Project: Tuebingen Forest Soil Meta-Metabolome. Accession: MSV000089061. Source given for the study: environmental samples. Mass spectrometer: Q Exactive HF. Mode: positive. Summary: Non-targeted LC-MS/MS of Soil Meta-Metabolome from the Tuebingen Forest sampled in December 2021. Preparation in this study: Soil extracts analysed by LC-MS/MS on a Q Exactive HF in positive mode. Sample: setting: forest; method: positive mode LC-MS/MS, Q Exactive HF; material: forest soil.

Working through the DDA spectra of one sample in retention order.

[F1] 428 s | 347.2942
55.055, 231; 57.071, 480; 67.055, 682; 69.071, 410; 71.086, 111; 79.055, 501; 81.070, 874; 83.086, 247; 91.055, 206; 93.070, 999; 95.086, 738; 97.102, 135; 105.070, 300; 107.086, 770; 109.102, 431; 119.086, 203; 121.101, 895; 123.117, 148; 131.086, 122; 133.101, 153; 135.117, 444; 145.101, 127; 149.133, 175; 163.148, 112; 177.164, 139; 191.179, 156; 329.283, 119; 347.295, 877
The ion is C23H39O2+. Estimated probability 0.99.
Peak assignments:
55.055 = C4H7+
57.071 = C4H9+
67.055 = C5H7+
69.071 = C5H9+
71.086 = C5H11+
79.055 = C6H7+
81.070 = C6H9+
83.086 = C6H11+
91.055 = C7H7+
93.070 = C7H9+
95.086 = C7H11+
97.102 = C7H13+
105.070 = C8H9+
107.086 = C8H11+
109.102 = C8H13+
119.086 = C9H11+
131.086 = C10H11+
149.133 = C11H17+
163.148 = C12H19+
177.164 = C13H21+
191.179 = C14H23+
347.295 = C23H39O2+ precursor

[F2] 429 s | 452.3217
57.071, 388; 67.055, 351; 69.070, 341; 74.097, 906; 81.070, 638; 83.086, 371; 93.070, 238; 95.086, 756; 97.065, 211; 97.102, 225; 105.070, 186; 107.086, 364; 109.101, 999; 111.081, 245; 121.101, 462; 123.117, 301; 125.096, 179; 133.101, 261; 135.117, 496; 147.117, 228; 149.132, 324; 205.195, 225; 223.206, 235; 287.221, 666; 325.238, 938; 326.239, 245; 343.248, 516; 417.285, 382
The ion is C22H46NO8+. Class: Glycerolipids. Estimated probability 1.00.
Peak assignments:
57.071 = C4H9+
67.055 = C5H7+
69.070 = C5H9+
81.070 = C6H9+
83.086 = C6H11+
93.070 = C7H9+
95.086 = C7H11+
97.065 = C6H9O+
97.102 = C7H13+
105.070 = C8H9+
107.086 = C8H11+
109.101 = C8H13+
111.081 = C7H11O+
125.096 = C8H13O+
149.132 = C11H17+
205.195 = C15H25+
223.206 = C15H27O+
287.221 = C16H31O4+
325.238 = C19H33O4+
343.248 = C19H35O5+
417.285 = C22H41O7+

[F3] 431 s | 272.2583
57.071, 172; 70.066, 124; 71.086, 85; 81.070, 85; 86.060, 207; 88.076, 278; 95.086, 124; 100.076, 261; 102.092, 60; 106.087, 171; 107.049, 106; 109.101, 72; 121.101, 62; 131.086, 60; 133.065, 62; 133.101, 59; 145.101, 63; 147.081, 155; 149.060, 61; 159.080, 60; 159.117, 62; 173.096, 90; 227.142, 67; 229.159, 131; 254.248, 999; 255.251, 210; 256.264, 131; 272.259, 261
The ion is C16H34NO2+. Estimated probability 1.00.
Peak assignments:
57.071 = C4H9+
71.086 = C5H11+
81.070 = C6H9+
95.086 = C7H11+
109.101 = C8H13+
254.248 = C16H32NO+
272.259 = C16H34NO2+ precursor

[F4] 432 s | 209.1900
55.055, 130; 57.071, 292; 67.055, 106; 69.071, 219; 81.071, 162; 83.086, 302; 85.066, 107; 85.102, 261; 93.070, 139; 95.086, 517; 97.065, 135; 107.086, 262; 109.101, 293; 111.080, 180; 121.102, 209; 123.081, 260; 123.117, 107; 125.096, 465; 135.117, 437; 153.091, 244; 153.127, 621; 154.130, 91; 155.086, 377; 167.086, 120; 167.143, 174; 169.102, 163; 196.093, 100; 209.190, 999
The ion is best explained as C14H25O+.
Peak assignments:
55.055 = C4H7+
57.071 = C4H9+
67.055 = C5H7+
69.071 = C5H9+
81.071 = C6H9+
83.086 = C6H11+
85.066 = C5H9O+
85.102 = C6H13+
93.070 = C7H9+
95.086 = C7H11+
97.065 = C6H9O+
107.086 = C8H11+
109.101 = C8H13+
111.080 = C7H11O+
123.081 = C8H11O+
125.096 = C8H13O+
153.127 = C10H17O+
167.143 = C11H19O+
209.190 = C14H25O+ precursor

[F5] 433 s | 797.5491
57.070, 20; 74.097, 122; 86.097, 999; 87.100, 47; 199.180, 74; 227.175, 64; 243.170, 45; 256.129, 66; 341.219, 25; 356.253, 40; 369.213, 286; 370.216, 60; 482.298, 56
No annotation.

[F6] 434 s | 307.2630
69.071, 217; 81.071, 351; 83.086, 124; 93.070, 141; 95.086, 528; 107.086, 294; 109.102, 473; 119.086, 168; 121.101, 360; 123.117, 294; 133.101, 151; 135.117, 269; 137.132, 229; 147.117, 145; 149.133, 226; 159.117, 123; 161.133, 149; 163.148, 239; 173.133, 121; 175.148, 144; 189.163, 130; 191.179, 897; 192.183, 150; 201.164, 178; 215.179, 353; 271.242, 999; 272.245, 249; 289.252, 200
The ion is C20H35O2+. Estimated probability 1.00.
Peak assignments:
69.071 = C5H9+
81.071 = C6H9+
83.086 = C6H11+
93.070 = C7H9+
95.086 = C7H11+
107.086 = C8H11+
109.102 = C8H13+
119.086 = C9H11+
137.132 = C10H17+
149.133 = C11H17+
161.133 = C12H17+
163.148 = C12H19+
175.148 = C13H19+
189.163 = C14H21+
191.179 = C14H23+
271.242 = C20H31+
289.252 = C20H33O+

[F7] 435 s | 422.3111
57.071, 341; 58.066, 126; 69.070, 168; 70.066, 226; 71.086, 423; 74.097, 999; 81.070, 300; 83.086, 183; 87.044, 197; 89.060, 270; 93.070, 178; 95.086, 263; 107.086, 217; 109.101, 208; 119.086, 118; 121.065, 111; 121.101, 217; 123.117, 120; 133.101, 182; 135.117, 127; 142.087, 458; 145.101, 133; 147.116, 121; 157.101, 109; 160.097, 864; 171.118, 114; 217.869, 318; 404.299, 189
Precursor ion composition C21H44NO7+; no structure assigned.
Peak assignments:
57.071 = C4H9+
58.066 = C3H8N+
69.070 = C5H9+
70.066 = C4H8N+
71.086 = C5H11+
74.097 = C4H12N+
81.070 = C6H9+
83.086 = C6H11+
87.044 = C4H7O2+
89.060 = C4H9O2+
93.070 = C7H9+
95.086 = C7H11+
107.086 = C8H11+
109.101 = C8H13+
119.086 = C9H11+
121.065 = C8H9O+
142.087 = C7H12NO2+
157.101 = C12H13+
160.097 = C7H14NO3+
171.118 = C13H15+

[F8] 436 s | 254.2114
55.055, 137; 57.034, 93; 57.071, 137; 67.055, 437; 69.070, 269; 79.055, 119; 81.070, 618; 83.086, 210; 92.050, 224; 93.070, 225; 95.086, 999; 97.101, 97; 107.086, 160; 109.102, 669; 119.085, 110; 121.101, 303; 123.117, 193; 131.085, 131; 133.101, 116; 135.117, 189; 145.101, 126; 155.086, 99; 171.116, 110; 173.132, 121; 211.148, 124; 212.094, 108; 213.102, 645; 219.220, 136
The ion is C15H28NO2+. Estimated probability 1.00.
Peak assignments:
55.055 = C4H7+
57.034 = C3H5O+
57.071 = C4H9+
67.055 = C5H7+
69.070 = C5H9+
79.055 = C6H7+
81.070 = C6H9+
83.086 = C6H11+
93.070 = C7H9+
95.086 = C7H11+
97.101 = C7H13+
107.086 = C8H11+
109.102 = C8H13+
119.085 = C9H11+
131.085 = C10H11+
173.132 = C13H17+
